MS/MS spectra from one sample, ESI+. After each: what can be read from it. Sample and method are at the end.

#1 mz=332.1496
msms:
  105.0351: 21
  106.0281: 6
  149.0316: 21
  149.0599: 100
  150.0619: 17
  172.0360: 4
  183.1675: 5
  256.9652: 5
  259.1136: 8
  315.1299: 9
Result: The ion is C18H22NO5+. Confidence 0.98. RT 0.8 min.
Annotated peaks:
- 105.0351 C7H5O+
- 149.0599 C9H9O2+

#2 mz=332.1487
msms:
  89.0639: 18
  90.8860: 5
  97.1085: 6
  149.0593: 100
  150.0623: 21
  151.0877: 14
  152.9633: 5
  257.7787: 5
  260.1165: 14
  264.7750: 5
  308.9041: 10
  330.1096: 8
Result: The ion is C18H22NO5+. Confidence 0.93. RT 9.1 min.
Annotated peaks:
- 149.0593 C9H9O2+

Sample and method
MS platform: maXis
Run type: blank
Method: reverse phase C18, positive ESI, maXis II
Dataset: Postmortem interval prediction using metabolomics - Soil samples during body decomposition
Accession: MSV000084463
